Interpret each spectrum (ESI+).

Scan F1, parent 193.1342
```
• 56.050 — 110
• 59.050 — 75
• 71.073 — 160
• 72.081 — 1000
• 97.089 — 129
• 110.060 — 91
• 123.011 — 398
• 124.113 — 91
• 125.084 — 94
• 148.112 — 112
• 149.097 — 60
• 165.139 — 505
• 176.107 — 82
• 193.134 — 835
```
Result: The ion is C11H17N2O+. Retention time: 0.5 min. Collision energy 40.
Assigned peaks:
- 56.050 C3H6N+
- 59.050 C3H7O+
- 72.081 C4H10N+
- 110.060 C6H8NO+ (loss of C5H9N)
- 124.113 C8H14N+ (loss of C3H3NO)
- 148.112 C10H14N+ (loss of CH3NO)
- 149.097 C10H13O+ (loss of CH4N2)
- 165.139 C10H17N2+ (loss of CO)
- 176.107 C11H14NO+ (loss of NH3)
- 193.134 C11H17N2O+ (precursor)

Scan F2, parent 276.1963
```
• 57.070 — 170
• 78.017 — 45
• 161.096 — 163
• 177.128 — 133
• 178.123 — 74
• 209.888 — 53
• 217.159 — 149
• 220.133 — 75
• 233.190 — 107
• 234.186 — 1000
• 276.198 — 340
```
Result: The ion is C17H26NO2+. Retention time: 0.5 min. Collision energy 40.
Structure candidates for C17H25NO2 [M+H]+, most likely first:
- CC(C)(C)c1cc(C2CC(=O)N2)cc(C(C)(C)C)c1O (in silico) (10%)
- 3-(3,5-ditert-butyl-2-hydroxyphenyl)prop-2-enamide, CC(C)(C)c1cc(C=CC(N)=O)c(O)c(C(C)(C)C)c1 (3%)
- other (87%)
Assigned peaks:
- 57.070 C4H9+
- 161.096 C11H13O+
- 177.128 C12H17O+ (loss of C5H9NO)
- 178.123 C11H16NO+ (loss of C6H10O)
- 217.159 C15H21O+ (loss of C2H5NO)
- 220.133 C13H18NO2+ (loss of C4H8)
- 233.190 C16H25O+ (loss of HNCO)
- 234.186 C15H24NO+ (loss of C2H2O)
- 276.198 C17H26NO2+ (precursor)

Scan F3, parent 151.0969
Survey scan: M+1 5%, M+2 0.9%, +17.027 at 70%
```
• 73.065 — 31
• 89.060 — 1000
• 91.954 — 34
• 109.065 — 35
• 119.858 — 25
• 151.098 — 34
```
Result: The ion is C6H15O4+. Retention time: 0.5 min. Collision energy 40.
Assigned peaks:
- 89.060 C4H9O2+ (loss of C2H6O2)
- 151.098 C6H15O4+ (precursor)

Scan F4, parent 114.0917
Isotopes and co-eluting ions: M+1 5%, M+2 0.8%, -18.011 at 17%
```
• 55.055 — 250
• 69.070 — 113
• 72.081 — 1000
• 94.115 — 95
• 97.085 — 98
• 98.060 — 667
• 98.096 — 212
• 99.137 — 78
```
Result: The ion is C6H12NO+. Retention time: 0.5 min. Collision energy 40.
Assigned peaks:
- 55.055 C4H7+ (loss of C2H5NO)
- 69.070 C5H9+ (loss of CH3NO)
- 72.081 C4H10N+ (loss of C2H2O)
- 98.060 C5H8NO+ (loss of CH4)

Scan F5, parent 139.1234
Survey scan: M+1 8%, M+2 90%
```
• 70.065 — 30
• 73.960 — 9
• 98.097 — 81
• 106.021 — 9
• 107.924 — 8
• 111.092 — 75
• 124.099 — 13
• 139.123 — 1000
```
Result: The ion is C8H15N2+. Retention time: 0.5 min. Collision energy 40.
Assigned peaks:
- 70.065 C4H8N+ (loss of C4H7N)
- 98.097 C6H12N+ (loss of C2H3N)
- 111.092 C6H11N2+ (loss of C2H4)
- 139.123 C8H15N2+ (precursor)

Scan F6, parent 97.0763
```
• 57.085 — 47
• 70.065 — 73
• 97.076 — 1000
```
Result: The ion is C5H9N2+. Possibly formed in the source. Retention time: 0.5 min. Collision energy 40.
Assigned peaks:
- 70.065 C4H8N+ (loss of HCN)
- 97.076 C5H9N2+ (precursor)

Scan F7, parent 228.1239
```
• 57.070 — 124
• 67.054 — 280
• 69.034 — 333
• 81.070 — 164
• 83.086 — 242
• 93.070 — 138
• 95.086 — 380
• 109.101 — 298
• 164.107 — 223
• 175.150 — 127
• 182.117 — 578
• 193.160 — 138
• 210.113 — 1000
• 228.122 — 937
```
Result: The ion is C11H18NO4+. Retention time: 0.6 min. Collision energy 40.
Assigned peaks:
- 57.070 C4H9+
- 67.054 C5H7+
- 69.034 C4H5O+
- 81.070 C6H9+
- 83.086 C6H11+
- 93.070 C7H9+
- 95.086 C7H11+
- 109.101 C8H13+
- 164.107 C10H14NO+ (loss of CH2O2 + H2O)
- 182.117 C10H16NO2+ (loss of CH2O2)
- 210.113 C11H16NO3+ (loss of H2O)
- 228.122 C11H18NO4+ (precursor)

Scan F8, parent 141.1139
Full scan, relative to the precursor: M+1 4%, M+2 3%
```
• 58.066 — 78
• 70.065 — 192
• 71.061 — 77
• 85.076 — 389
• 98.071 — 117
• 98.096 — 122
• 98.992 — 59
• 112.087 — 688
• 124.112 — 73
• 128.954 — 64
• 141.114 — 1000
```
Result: C6H12N4, [M+H]+: Methenamine or an isomer (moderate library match). C1N2CN3CN1CN(C3)C2. Retention time: 0.6 min. Collision energy 40.
Assigned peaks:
- 58.066 C3H8N+ (loss of C3H5N3)
- 71.061 C3H7N2+ (loss of C3H6N2)
- 85.076 C4H9N2+ (loss of C2H4N2)
- 98.071 C4H8N3+ (loss of C2H5N)
- 112.087 C5H10N3+ (loss of CH3N)
- 141.114 C6H13N4+ (precursor)

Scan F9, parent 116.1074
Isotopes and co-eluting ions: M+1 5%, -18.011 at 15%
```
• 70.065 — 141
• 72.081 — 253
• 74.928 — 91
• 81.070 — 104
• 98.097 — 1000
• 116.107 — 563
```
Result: The ion is C6H14NO+. Retention time: 0.6 min. Collision energy 40.
Assigned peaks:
- 70.065 C4H8N+ (loss of C2H6O)
- 72.081 C4H10N+ (loss of C2H4O)
- 81.070 C6H9+ (loss of H2O + NH3)
- 98.097 C6H12N+ (loss of H2O)
- 116.107 C6H14NO+ (precursor)

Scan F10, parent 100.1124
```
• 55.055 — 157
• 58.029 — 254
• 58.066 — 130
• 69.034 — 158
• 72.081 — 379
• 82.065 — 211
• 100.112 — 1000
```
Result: C6H14N+; most likely C6H13N as [M+H]+. No structure assigned. Class: Organonitrogen compounds. Retention time: 0.6 min. Collision energy 40.
Structure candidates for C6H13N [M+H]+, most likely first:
- Cyclohexylamine, NC1CCCCC1 (23%)
- other (77%)
Assigned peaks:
- 55.055 C4H7+ (loss of C2H7N)
- 58.066 C3H8N+ (loss of C3H6)
- 72.081 C4H10N+ (loss of C2H4)
- 100.112 C6H14N+ (precursor)

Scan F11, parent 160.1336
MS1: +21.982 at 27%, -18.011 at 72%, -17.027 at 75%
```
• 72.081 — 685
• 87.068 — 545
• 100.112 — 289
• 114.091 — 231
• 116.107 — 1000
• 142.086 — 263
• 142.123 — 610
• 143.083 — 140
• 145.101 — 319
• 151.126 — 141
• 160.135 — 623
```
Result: The ion is C8H18NO2+. Retention time: 0.6 min. Collision energy 40.
Assigned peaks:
- 72.081 C4H10N+ (loss of C4H8O2)
- 100.112 C6H14N+ (loss of C2H4O2)
- 114.091 C6H12NO+ (loss of C2H6O)
- 116.107 C6H14NO+ (loss of C2H4O)
- 142.123 C8H16NO+ (loss of H2O)
- 160.135 C8H18NO2+ (precursor)

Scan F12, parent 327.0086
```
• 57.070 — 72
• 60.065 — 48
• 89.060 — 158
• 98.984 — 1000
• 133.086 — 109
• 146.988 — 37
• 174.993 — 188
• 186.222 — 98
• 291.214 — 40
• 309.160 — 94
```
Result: The ion is C9H19Cl3O4P+. Retention time: 0.6 min. Collision energy 40.
Structure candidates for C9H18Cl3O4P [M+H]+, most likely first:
- Tris(1-chloro-2-propyl)phosphate, CC(CCl)OP(=O)(OC(C)CCl)OC(C)CCl (28%)
- bis(1-chloropropan-2-yl) 2-chloropropyl phosphate, CC(Cl)COP(=O)(OC(C)CCl)OC(C)CCl (5%)
- Tris(2-chloropropyl) phosphate, CC(Cl)COP(=O)(OCC(C)Cl)OCC(C)Cl (4%)
- other (63%)
Assigned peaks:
- 57.070 C4H9+

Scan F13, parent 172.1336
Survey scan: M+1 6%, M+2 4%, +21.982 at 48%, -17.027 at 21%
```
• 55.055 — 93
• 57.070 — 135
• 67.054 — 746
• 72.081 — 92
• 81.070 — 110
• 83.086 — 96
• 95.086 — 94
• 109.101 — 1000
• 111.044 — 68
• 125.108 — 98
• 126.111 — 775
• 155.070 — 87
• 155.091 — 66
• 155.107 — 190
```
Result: The ion is C9H18NO2+. Retention time: 0.6 min. Collision energy 40.
Assigned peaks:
- 55.055 C4H7+
- 57.070 C4H9+
- 67.054 C5H7+
- 81.070 C6H9+ (loss of C3H9NO2)
- 83.086 C6H11+ (loss of C3H7NO2)
- 95.086 C7H11+ (loss of C2H7NO2)
- 109.101 C8H13+ (loss of CH5NO2)
- 155.107 C9H15O2+ (loss of NH3)

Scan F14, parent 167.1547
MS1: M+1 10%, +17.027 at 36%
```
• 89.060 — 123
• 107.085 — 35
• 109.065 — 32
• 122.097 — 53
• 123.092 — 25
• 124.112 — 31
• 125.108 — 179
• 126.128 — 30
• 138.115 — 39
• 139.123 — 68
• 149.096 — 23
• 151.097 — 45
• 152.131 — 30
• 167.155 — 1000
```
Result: The ion is C10H19N2+. Retention time: 0.6 min. Collision energy 40.
Assigned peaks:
- 107.085 C8H11+ (loss of C2H8N2)
- 122.097 C8H12N+ (loss of C2H7N)
- 123.092 C7H11N2+ (loss of C3H8)
- 124.112 C8H14N+ (loss of C2H5N)
- 125.108 C7H13N2+ (loss of C3H6)
- 126.128 C8H16N+ (loss of C2H3N)
- 139.123 C8H15N2+ (loss of C2H4)
- 167.155 C10H19N2+ (precursor)

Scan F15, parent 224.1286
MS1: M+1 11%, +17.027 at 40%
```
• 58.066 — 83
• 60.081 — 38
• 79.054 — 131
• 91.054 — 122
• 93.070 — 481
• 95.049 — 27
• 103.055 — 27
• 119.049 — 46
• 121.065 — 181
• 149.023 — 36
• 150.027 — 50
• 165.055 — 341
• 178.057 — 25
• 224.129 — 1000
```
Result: The ion is C12H18NO3+. Retention time: 0.6 min. Collision energy 40.
Structure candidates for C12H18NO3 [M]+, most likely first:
- tyrosine betaine, C[N+](C)(C)C(Cc1ccc(O)cc1)C(=O)O (10%)
- C[N+](C)(C)CC(OC(=O)O)c1ccccc1 (in silico) (5%)
- other (85%)
Assigned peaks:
- 58.066 C3H8N+
- 60.081 C3H10N+
- 79.054 C6H7+
- 91.054 C7H7+
- 93.070 C7H9+
- 95.049 C6H7O+
- 103.055 C8H7+
- 119.049 C8H7O+
- 121.065 C8H9O+
- 165.055 C9H9O3+ (loss of C3H9N)
- 224.129 C12H18NO3+ (precursor)

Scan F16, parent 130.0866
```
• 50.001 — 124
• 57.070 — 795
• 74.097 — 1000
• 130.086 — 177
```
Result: The ion is C6H12NO2+. Retention time: 0.6 min. Collision energy 40.
Assigned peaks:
- 57.070 C4H9+ (loss of C2H3NO2)
- 74.097 C4H12N+ (loss of C2O2)
- 130.086 C6H12NO2+ (precursor)

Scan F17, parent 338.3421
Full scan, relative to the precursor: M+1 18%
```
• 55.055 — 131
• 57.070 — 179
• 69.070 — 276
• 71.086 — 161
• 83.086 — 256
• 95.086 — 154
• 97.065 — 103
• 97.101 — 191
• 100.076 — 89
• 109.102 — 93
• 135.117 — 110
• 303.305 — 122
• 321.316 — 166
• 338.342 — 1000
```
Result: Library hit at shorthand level: FA 22:1 amide | C22H43NO | [M+H]+. Retention time: 0.6 min. Collision energy 40.
Assigned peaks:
- 55.055 C4H7+
- 57.070 C4H9+
- 69.070 C5H9+
- 71.086 C5H11+
- 83.086 C6H11+
- 95.086 C7H11+
- 97.065 C6H9O+
- 97.101 C7H13+
- 100.076 C5H10NO+
- 109.102 C8H13+
- 135.117 C10H15+
- 303.305 C22H39+ (loss of H2O + NH3)
- 321.316 C22H41O+ (loss of NH3)
- 338.342 C22H44NO+ (precursor)

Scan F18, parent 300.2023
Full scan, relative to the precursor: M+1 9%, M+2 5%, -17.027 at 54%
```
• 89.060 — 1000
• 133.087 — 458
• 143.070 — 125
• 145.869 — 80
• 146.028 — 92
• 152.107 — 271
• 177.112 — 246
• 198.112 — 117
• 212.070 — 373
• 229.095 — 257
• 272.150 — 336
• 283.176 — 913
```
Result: The ion is C12H30NO7+. Retention time: 0.6 min. Collision energy 40.
Assigned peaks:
- 89.060 C4H9O2+
- 133.087 C6H13O3+
- 143.070 C7H11O3+
- 152.107 C9H14NO+
- 283.176 C12H27O7+ (loss of NH3)

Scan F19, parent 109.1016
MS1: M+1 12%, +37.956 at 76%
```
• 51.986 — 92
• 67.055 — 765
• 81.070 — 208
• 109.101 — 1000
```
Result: The ion is C8H13+. Retention time: 0.7 min. Collision energy 40.
Assigned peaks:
- 67.055 C5H7+ (loss of C3H6)
- 81.070 C6H9+ (loss of C2H4)
- 109.101 C8H13+ (precursor)

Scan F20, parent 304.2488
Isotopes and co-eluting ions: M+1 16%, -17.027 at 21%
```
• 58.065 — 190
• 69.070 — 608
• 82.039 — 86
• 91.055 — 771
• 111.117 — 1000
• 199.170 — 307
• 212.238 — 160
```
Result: The ion is C16H34NO4+. Retention time: 0.7 min. Collision energy 40.
Assigned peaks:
- 69.070 C5H9+
- 91.055 C7H7+
- 111.117 C8H15+
- 199.170 C12H23O2+
- 212.238 C14H30N+ (loss of C2H4O4)

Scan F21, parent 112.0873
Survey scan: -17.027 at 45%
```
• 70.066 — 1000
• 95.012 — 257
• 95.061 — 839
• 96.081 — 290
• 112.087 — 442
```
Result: The ion is C5H10N3+. Possibly formed in the source. Retention time: 0.7 min. Collision energy 40.
Assigned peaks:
- 70.066 C4H8N+ (loss of CH2N2)
- 95.061 C5H7N2+ (loss of NH3)
- 112.087 C5H10N3+ (precursor)

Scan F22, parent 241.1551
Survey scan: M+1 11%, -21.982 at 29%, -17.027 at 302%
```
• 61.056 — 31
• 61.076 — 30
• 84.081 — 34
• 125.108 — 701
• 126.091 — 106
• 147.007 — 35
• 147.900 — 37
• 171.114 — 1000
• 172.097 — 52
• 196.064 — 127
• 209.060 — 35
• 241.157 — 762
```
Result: The ion is C12H21N2O3+. Retention time: 0.7 min. Collision energy 40.
Assigned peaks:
- 125.108 C7H13N2+
- 126.091 C7H12NO+
- 171.114 C8H15N2O2+ (loss of C4H6O)
- 172.097 C8H14NO3+ (loss of C4H7N)
- 241.157 C12H21N2O3+ (precursor)

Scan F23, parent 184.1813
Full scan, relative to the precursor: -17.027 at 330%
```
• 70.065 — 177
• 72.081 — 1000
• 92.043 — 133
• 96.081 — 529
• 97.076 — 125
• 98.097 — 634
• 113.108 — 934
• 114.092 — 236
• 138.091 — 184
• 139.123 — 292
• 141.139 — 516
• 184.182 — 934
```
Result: The ion is C10H22N3+. Retention time: 0.7 min. Collision energy 40.
Structure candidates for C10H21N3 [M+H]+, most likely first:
- N'-(3,4,5,6-tetrahydro-2H-azepin-7-yl)butane-1,4-diamine, NCCCCNC1=NCCCCC1 (17%)
- other (83%)
Assigned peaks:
- 70.065 C4H8N+
- 72.081 C4H10N+
- 96.081 C6H10N+ (loss of C4H12N2)
- 97.076 C5H9N2+ (loss of C5H13N)
- 98.097 C6H12N+ (loss of C4H10N2)
- 113.108 C6H13N2+ (loss of C4H9N)
- 139.123 C8H15N2+ (loss of C2H7N)
- 141.139 C8H17N2+ (loss of C2H5N)
- 184.182 C10H22N3+ (precursor)

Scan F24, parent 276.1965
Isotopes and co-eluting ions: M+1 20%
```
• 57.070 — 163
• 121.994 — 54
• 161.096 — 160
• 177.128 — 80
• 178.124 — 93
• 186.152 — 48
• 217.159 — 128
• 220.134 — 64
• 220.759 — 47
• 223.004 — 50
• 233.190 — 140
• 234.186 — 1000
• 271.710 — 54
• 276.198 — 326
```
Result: The ion is C17H26NO2+. Retention time: 0.7 min. Collision energy 40.
Structure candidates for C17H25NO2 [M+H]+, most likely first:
- CC(C)(C)c1cc(C2CC(=O)N2)cc(C(C)(C)C)c1O (in silico) (10%)
- 3-(3,5-ditert-butyl-2-hydroxyphenyl)prop-2-enamide, CC(C)(C)c1cc(C=CC(N)=O)c(O)c(C(C)(C)C)c1 (3%)
- other (87%)
Assigned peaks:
- 57.070 C4H9+
- 161.096 C11H13O+
- 177.128 C12H17O+ (loss of C5H9NO)
- 178.124 C11H16NO+ (loss of C6H10O)
- 217.159 C15H21O+ (loss of C2H5NO)
- 220.134 C13H18NO2+ (loss of C4H8)
- 233.190 C16H25O+ (loss of HNCO)
- 234.186 C15H24NO+ (loss of C2H2O)
- 276.198 C17H26NO2+ (precursor)

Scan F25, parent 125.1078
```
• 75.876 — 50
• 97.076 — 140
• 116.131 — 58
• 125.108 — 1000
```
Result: The ion is C7H13N2+. Retention time: 0.7 min. Collision energy 40.
Assigned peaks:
- 97.076 C5H9N2+ (loss of C2H4)
- 125.108 C7H13N2+ (precursor)

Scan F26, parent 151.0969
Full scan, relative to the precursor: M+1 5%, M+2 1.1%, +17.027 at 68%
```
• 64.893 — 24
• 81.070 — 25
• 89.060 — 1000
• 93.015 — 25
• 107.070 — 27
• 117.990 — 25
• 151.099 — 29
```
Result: The ion is C6H15O4+. Retention time: 0.7 min. Collision energy 40.
Assigned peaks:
- 89.060 C4H9O2+ (loss of C2H6O2)
- 151.099 C6H15O4+ (precursor)

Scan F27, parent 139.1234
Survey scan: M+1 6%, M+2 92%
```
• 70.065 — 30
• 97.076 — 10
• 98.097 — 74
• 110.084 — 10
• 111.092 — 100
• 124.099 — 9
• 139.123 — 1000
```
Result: The ion is C8H15N2+. Retention time: 0.7 min. Collision energy 40.
Assigned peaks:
- 70.065 C4H8N+ (loss of C4H7N)
- 97.076 C5H9N2+ (loss of C3H6)
- 98.097 C6H12N+ (loss of C2H3N)
- 111.092 C6H11N2+ (loss of C2H4)
- 139.123 C8H15N2+ (precursor)

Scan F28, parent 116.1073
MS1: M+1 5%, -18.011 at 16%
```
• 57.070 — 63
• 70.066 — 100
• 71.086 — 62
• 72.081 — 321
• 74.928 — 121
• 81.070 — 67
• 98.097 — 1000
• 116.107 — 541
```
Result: The ion is C6H14NO+. Retention time: 0.7 min. Collision energy 40.
Assigned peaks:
- 57.070 C4H9+ (loss of C2H5NO)
- 70.066 C4H8N+ (loss of C2H6O)
- 71.086 C5H11+ (loss of CH3NO)
- 72.081 C4H10N+ (loss of C2H4O)
- 81.070 C6H9+ (loss of H2O + NH3)
- 98.097 C6H12N+ (loss of H2O)
- 116.107 C6H14NO+ (precursor)

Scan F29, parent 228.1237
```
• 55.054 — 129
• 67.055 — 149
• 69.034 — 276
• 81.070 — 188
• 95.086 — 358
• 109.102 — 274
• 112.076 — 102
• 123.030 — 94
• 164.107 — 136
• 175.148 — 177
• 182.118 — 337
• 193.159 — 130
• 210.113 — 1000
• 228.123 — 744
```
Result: The ion is C11H18NO4+. Retention time: 0.7 min. Collision energy 40.
Assigned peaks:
- 55.054 C4H7+
- 67.055 C5H7+
- 69.034 C4H5O+
- 81.070 C6H9+
- 95.086 C7H11+
- 109.102 C8H13+
- 112.076 C6H10NO+
- 164.107 C10H14NO+ (loss of CH2O2 + H2O)
- 182.118 C10H16NO2+ (loss of CH2O2)
- 210.113 C11H16NO3+ (loss of H2O)
- 228.123 C11H18NO4+ (precursor)

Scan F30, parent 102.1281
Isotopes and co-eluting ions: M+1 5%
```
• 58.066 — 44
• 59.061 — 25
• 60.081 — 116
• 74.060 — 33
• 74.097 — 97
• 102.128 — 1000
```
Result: The ion is C6H16N+. Retention time: 0.8 min. Collision energy 40.
Assigned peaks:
- 58.066 C3H8N+ (loss of C3H8)
- 60.081 C3H10N+ (loss of C3H6)
- 74.097 C4H12N+ (loss of C2H4)
- 102.128 C6H16N+ (precursor)

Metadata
MS platform: Thermo Q Exactive HF-X Orbitrap
Method: positive ion data-dependent MS/MS
Run type: pooled QC
Sample metadata: chromatography: HILIC; SeQuant ZIC- pHILIC (150 x 2.1mm,5um); material: Blood (serum)
Dataset: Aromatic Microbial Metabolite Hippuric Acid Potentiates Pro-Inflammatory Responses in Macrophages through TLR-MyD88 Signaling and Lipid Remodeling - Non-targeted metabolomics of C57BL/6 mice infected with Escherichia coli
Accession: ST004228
